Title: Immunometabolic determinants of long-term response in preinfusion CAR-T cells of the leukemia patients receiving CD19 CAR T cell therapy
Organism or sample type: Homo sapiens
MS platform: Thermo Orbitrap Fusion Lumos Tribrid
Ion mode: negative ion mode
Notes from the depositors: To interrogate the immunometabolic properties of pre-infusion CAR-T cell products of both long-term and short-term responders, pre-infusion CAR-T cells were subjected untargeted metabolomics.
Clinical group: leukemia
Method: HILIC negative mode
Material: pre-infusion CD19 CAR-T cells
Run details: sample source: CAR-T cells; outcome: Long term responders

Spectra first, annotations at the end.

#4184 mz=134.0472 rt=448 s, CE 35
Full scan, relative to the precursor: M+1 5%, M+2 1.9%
65.014 3 C3HN2- loss of C2H3N3
92.025 10 C4H2N3- loss of CH2N2
107.036 39 C4H3N4- loss of HCN
134.047 100 C5H4N5- precursor
#4205 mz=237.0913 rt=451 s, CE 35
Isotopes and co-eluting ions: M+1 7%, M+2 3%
61.988 4
79.957 61
80.965 3 HO3S-
106.981 4 C2H3O3S-
116.928 7
237.091 100 C8H17N2O4S- precursor
#4224 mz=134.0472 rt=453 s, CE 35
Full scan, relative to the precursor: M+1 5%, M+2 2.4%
65.014 2 C3HN2- loss of C2H3N3
92.025 10 C4H2N3- loss of CH2N2
107.036 35 C4H3N4- loss of HCN
134.047 100 C5H4N5- precursor
#4251 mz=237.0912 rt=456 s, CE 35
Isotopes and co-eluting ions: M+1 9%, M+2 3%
59.014 3
61.988 9
79.957 66
80.965 3 HO3S-
106.981 5 C2H3O3S-
116.928 12
139.001 3
154.947 3
237.091 100 C8H17N2O4S- precursor
#4265 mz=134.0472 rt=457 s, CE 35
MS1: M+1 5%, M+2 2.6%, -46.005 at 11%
65.014 3 C3HN2- loss of C2H3N3
68.025 2
92.025 11 C4H2N3- loss of CH2N2
107.036 37 C4H3N4- loss of HCN
134.047 100 C5H4N5- precursor
#4297 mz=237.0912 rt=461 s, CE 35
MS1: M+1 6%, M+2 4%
59.014 4
61.988 15
79.957 58
80.965 3 HO3S-
106.981 5 C2H3O3S-
116.928 12
154.947 4
193.065 3 C6H13N2O3S- loss of C2H4O
237.091 100 C8H17N2O4S- precursor
#4309 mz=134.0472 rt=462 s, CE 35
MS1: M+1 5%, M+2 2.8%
65.014 4 C3HN2- loss of C2H3N3
92.025 11 C4H2N3- loss of CH2N2
107.036 40 C4H3N4- loss of HCN
134.047 100 C5H4N5- precursor
#4330 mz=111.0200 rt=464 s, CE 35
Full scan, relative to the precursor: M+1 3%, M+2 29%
65.059 4
67.030 7 C3H3N2- loss of CO2
68.014 5 C3H2NO- loss of HNCO
69.911 5
83.025 5 C3H3N2O- loss of CO
88.006 6
111.020 100 C4H3N2O2- precursor
#4349 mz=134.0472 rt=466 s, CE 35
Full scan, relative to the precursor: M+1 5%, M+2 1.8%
65.014 4 C3HN2- loss of C2H3N3
68.025 2
92.025 12 C4H2N3- loss of CH2N2
107.036 39 C4H3N4- loss of HCN
134.047 100 C5H4N5- precursor
#4375 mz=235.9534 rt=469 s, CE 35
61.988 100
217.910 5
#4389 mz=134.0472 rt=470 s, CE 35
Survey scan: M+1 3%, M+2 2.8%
65.014 3 C3HN2- loss of C2H3N3
92.025 11 C4H2N3- loss of CH2N2
107.036 38 C4H3N4- loss of HCN
134.047 100 C5H4N5- precursor
#4411 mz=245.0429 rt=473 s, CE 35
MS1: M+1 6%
78.959 100 O3P-
96.969 7 H2O4P-
152.996 72 C3H6O5P- loss of C3H8O3
171.006 31 C3H8O6P- loss of C3H6O2
226.950 4
245.043 55 C6H14O8P- precursor
#4429 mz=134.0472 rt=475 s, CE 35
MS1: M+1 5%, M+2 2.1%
65.014 2 C3HN2- loss of C2H3N3
92.025 10 C4H2N3- loss of CH2N2
107.036 34 C4H3N4- loss of HCN
134.047 100 C5H4N5- precursor
#4451 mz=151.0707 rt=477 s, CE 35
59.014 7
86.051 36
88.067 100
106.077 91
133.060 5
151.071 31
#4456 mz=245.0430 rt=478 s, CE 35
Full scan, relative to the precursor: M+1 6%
59.014 4 C2H3O2-
78.959 100 O3P-
96.969 12 H2O4P-
152.995 86 C3H6O5P- loss of C3H8O3
171.006 37 C3H8O6P- loss of C3H6O2
226.950 7
245.043 71 C6H14O8P- precursor
#4470 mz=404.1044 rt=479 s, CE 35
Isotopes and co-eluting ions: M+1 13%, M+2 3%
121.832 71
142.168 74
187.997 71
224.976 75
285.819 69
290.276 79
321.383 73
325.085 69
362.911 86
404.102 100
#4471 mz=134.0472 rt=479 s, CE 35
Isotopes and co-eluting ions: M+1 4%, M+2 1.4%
65.014 3 C3HN2- loss of C2H3N3
92.025 11 C4H2N3- loss of CH2N2
107.036 36 C4H3N4- loss of HCN
134.047 100 C5H4N5- precursor
#4514 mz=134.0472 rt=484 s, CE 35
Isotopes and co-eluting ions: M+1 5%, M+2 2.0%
65.014 3 C3HN2- loss of C2H3N3
92.025 11 C4H2N3- loss of CH2N2
107.036 38 C4H3N4- loss of HCN
134.047 100 C5H4N5- precursor
#4521 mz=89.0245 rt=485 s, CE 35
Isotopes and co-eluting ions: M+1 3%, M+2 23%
59.014 23 C2H3O2- loss of CH2O
67.044 4
69.986 4
71.014 5 C3H3O2- loss of H2O
89.024 100 C3H5O3- precursor
#4555 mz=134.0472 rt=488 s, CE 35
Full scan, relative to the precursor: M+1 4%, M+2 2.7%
65.014 3 C3HN2- loss of C2H3N3
92.025 11 C4H2N3- loss of CH2N2
107.036 36 C4H3N4- loss of HCN
134.047 100 C5H4N5- precursor
#4565 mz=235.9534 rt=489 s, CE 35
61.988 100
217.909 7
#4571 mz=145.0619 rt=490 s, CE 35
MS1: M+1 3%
58.029 28 C2H4NO- loss of C3H5NO2
59.013 8
74.024 26 C2H4NO2- loss of C3H5NO
80.995 5
82.029 6 C4H4NO- loss of CH5NO2
83.050 13
84.045 31 C4H6NO- loss of CH3NO2
87.008 14
101.060 20
101.072 15 C4H9N2O- loss of CO2
109.040 31 C5H5N2O- loss of 2 H2O
127.051 100 C5H7N2O2- loss of H2O
128.035 29 C5H6NO3- loss of NH3
145.061 66 C5H9N2O3- precursor

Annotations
4184 (134.0472): Level 2: Adenine | C5H5N5 | [M-H]- | Nc1ncnc2[nH]cnc12
4205 (237.0913): [M-H]-, C8H18N2O4S, C1CN(CCS(=O)(=O)O)CCN1CCO, 4-(2-Hydroxyethyl)-1-piperazineethanesulfonic acid [level 2]
4224 (134.0472): Putatively Adenine (C5H5N5, [M-H]-): Nc1ncnc2[nH]cnc12
4251 (237.0912): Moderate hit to 4-(2-Hydroxyethyl)-1-piperazineethanesulfonic acid, O=S(=O)(O)CCN1CCN(CCO)CC1; C8H18N2O4S as [M-H]-. The formula is firmer than the structure.
4265 (134.0472): [M-H]- of Adenine (C5H5N5); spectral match. n1cnc2[nH]cnc2c1N
4297 (237.0912): Tentative: 4-(2-Hydroxyethyl)-1-piperazineethanesulfonic acid (C8H18N2O4S, [M-H]-), O=S(=O)(O)CCN1CCN(CCO)CC1, or a close isomer.
4309 (134.0472): [M-H]- of Adenine (C5H5N5); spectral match. Nc1ncnc2[nH]cnc12
4330 (111.0200): Likely formula C4H4N2O2 ([M-H]-, ion C4H3N2O2-).
Possible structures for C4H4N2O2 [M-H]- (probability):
  Uracil, O=c1cc[nH]c(=O)[nH]1, p=33%
  3H-imidazole-4-carboxylic acid, O=C(O)c1c[nH]cn1, p=5%
  3,4-diiminooxolan-2-one, N=C1COC(=O)C1=N, p=4%
  1H-pyrazole-4-carboxylic acid, O=C(O)c1cn[nH]c1, p=3%
  none of these, p=55%
4349 (134.0472): [M-H]- of C5H5N5: Adenine, Nc1nc[nH]c2ncnc1-2.
Possible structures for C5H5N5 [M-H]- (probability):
  Adenine, Nc1nc[nH]c2ncnc1-2, p=95%
  none of these, p=5%
4375 (235.9534): No annotation.
4389 (134.0472): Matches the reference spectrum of Adenine. Formula C5H5N5, ion [M-H]-, structure Nc1ncnc2[nH]cnc12.
4411 (245.0429): Composition C6H14O8P-; not identified further.
4429 (134.0472): Level 2: Adenine | C5H5N5 | [M-H]- | c12nc[nH]c1ncnc2N No standard was run, so an isomer is possible.
4451 (151.0707): Unassigned.
4456 (245.0430): Composition C6H14O8P-; not identified further.
4470 (404.1044): Unknown.
4471 (134.0472): [M-H]- of C5H5N5: Adenine, Nc1nc[nH]c2ncnc1-2.
Possible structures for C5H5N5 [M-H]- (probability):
  Adenine, Nc1nc[nH]c2ncnc1-2, p=95%
  none of these, p=5%
4514 (134.0472): [M-H]- of C5H5N5: Adenine, Nc1nc[nH]c2ncnc1-2.
Possible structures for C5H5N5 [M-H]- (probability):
  Adenine, Nc1nc[nH]c2ncnc1-2, p=95%
  none of these, p=5%
4521 (89.0245): Likely formula C3H6O3 ([M-H]-, ion C3H5O3-).
Possible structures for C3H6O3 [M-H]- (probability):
  Dihydroxyacetone, O=C(CO)CO, p=30%
  3-hydroxypropionic acid, O=C(O)CCO, p=7%
  2-methyloxirane-2,3-diol, CC1(O)OC1O, p=5%
  none of these, p=58%
4555 (134.0472): [M-H]- of C5H5N5: Adenine, Nc1nc[nH]c2ncnc1-2.
Possible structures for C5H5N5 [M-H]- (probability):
  Adenine, Nc1nc[nH]c2ncnc1-2, p=95%
  none of these, p=5%
4565 (235.9534): Unknown.
4571 (145.0619): Putatively Glutamine (C5H10N2O3, [M-H]-): N=C(O)CCC(N)C(=O)O Ambiguous: Ala-gly (CC(N)C(=O)NCC(=O)O) fits too.
